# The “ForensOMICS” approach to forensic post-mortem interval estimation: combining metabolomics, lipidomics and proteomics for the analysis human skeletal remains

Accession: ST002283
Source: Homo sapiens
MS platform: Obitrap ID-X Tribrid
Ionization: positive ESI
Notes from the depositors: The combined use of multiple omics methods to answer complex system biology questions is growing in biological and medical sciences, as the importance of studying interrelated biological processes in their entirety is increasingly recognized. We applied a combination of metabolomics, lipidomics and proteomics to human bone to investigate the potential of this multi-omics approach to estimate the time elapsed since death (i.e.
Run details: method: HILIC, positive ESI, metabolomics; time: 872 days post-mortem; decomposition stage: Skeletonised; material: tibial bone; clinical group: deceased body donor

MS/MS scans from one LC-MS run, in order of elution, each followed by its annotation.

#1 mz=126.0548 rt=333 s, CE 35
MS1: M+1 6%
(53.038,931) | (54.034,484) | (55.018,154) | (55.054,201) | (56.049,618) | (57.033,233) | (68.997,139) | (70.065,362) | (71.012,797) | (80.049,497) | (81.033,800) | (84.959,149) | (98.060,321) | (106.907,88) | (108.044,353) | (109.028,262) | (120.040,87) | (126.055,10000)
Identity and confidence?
C6H8NO2+; most likely C6H7NO2 as [M+H]+. No structure assigned. (p = 0.99).
Peak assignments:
m/z 53.038 C4H5+ (C2H3NO2 lost)
m/z 54.034 C3H4N+ (C3H4O2 lost)
m/z 55.018 C3H3O+ (C3H5NO lost)
m/z 55.054 C4H7+ (C2HNO2 lost)
m/z 56.049 C3H6N+ (C3H2O2 lost)
m/z 57.033 C3H5O+ (C3H3NO lost)
m/z 68.997 C3HO2+ (C3H7N lost)
m/z 70.065 C4H8N+ (C2O2 lost)
m/z 71.012 C3H3O2+ (C3H5N lost)
m/z 80.049 C5H6N+ (CH2O2 lost)
m/z 81.033 C5H5O+ (CH3NO lost)
m/z 98.060 C5H8NO+ (CO lost)
m/z 108.044 C6H6NO+ (H2O lost)
m/z 109.028 C6H5O2+ (NH3 lost)
m/z 126.055 precursor
Candidates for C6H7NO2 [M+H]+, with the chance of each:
2-methyl-4H-1,4-oxazepin-5-one, CC1=CNC(=O)C=CO1 (0.06)
Cc1occc(=O)c1N (in silico) (0.04)
Cc1c(N)occc1=O (in silico) (0.03)
other (0.87)

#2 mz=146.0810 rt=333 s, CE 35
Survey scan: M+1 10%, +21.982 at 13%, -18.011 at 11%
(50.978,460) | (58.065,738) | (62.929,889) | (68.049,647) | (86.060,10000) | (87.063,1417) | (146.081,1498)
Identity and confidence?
C6H12NO3+; most likely C6H11NO3 as [M+H]+. No structure assigned. (p = 0.96).
Peak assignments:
m/z 58.065 C3H8N+ (C3H4O3 lost)
m/z 68.049 C4H6N+ (C2H6O3 lost)
m/z 86.060 C4H8NO+ (C2H4O2 lost)
m/z 146.081 precursor
Candidates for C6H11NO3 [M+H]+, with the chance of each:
COC(=O)C1CC(O)CN1 (0.43)
other (0.57)

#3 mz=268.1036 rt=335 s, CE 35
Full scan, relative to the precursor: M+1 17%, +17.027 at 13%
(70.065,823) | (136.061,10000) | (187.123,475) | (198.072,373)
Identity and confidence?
Ion formula C10H14N5O4+; adduct and structure open. (p = 0.92).
Peak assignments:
m/z 70.065 C4H8N+
m/z 136.061 C5H6N5+
Candidates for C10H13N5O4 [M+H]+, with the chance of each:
2-(hydroxymethyl)-5-(2-imino-1H-purin-9-yl)oxolane-3,4-diol, N=c1nc2c(c[nH]1)ncn2C1OC(CO)C(O)C1O (0.26)
Adenosine, Nc1ncnc2c1ncn2C1OC(CO)C(O)C1O (0.08)
2-(6-aminopurin-9-yl)-5-methoxyoxolane-3,4-diol, COC1OC(n2cnc3c(N)ncnc32)C(O)C1O (0.05)
Nc1nncc2c1ncn2C1OC(CO)C(O)C1O (0.05)
other (0.56)

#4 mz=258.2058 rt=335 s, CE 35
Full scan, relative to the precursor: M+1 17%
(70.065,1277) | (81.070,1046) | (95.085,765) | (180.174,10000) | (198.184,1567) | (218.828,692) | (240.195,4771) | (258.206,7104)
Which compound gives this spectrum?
C14H28NO3+; most likely C14H27NO3 as [M+H]+. No structure assigned. Class: Carboxylic acids and derivatives. (p = 0.96).
Peak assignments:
m/z 70.065 C4H8N+
m/z 81.070 C6H9+
m/z 95.085 C7H11+
m/z 180.174 C12H22N+ (C2H6O3 lost)
m/z 198.184 C12H24NO+ (C2H4O2 lost)
m/z 240.195 C14H26NO2+ (H2O lost)
m/z 258.206 precursor

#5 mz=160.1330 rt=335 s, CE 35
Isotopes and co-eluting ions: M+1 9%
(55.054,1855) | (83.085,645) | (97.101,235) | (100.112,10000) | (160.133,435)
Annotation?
Ion formula C8H18NO2+; adduct and structure open. (p = 1.00).
Peak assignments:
m/z 55.054 C4H7+
m/z 83.085 C6H11+ (C2H7NO2 lost)
m/z 100.112 C6H14N+ (C2H4O2 lost)
m/z 160.133 precursor

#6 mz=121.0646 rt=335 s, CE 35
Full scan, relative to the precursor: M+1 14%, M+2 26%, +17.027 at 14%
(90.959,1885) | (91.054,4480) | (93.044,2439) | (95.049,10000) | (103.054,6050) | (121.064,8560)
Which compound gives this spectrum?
Ion formula C8H9O+; adduct and structure open. (p = 1.00).
Peak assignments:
m/z 91.054 C7H7+ (CH2O lost)
m/z 95.049 C6H7O+ (C2H2 lost)
m/z 103.054 C8H7+ (H2O lost)
m/z 121.064 precursor

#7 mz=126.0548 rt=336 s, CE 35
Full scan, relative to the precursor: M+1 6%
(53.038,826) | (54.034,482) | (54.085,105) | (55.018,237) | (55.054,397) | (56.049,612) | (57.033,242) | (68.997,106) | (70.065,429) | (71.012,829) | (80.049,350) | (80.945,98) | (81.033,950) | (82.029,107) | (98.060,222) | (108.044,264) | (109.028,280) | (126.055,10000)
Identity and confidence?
C6H8NO2+; most likely C6H7NO2 as [M+H]+. No structure assigned. (p = 0.99).
Peak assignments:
m/z 53.038 C4H5+ (C2H3NO2 lost)
m/z 54.034 C3H4N+ (C3H4O2 lost)
m/z 55.018 C3H3O+ (C3H5NO lost)
m/z 55.054 C4H7+ (C2HNO2 lost)
m/z 56.049 C3H6N+ (C3H2O2 lost)
m/z 57.033 C3H5O+ (C3H3NO lost)
m/z 68.997 C3HO2+ (C3H7N lost)
m/z 70.065 C4H8N+ (C2O2 lost)
m/z 71.012 C3H3O2+ (C3H5N lost)
m/z 80.049 C5H6N+ (CH2O2 lost)
m/z 81.033 C5H5O+ (CH3NO lost)
m/z 82.029 C4H4NO+ (C2H4O lost)
m/z 98.060 C5H8NO+ (CO lost)
m/z 108.044 C6H6NO+ (H2O lost)
m/z 109.028 C6H5O2+ (NH3 lost)
m/z 126.055 precursor
Candidates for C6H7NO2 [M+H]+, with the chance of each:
2-methyl-4H-1,4-oxazepin-5-one, CC1=CNC(=O)C=CO1 (0.06)
Cc1occc(=O)c1N (in silico) (0.04)
Cc1c(N)occc1=O (in silico) (0.03)
other (0.87)

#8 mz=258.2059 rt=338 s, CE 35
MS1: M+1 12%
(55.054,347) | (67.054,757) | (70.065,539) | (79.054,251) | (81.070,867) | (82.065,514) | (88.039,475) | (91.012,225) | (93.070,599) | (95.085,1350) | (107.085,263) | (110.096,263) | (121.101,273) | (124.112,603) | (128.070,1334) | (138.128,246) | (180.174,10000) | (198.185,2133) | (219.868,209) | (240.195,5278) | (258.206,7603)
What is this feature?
C14H28NO3+; most likely C14H27NO3 as [M+H]+. No structure assigned. Class: Carboxylic acids and derivatives. (p = 0.96).
Peak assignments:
m/z 67.054 C5H7+
m/z 70.065 C4H8N+
m/z 81.070 C6H9+
m/z 82.065 C5H8N+
m/z 88.039 C3H6NO2+
m/z 93.070 C7H9+
m/z 95.085 C7H11+
m/z 124.112 C8H14N+
m/z 128.070 C6H10NO2+
m/z 180.174 C12H22N+ (C2H6O3 lost)
m/z 198.185 C12H24NO+ (C2H4O2 lost)
m/z 240.195 C14H26NO2+ (H2O lost)
m/z 258.206 precursor
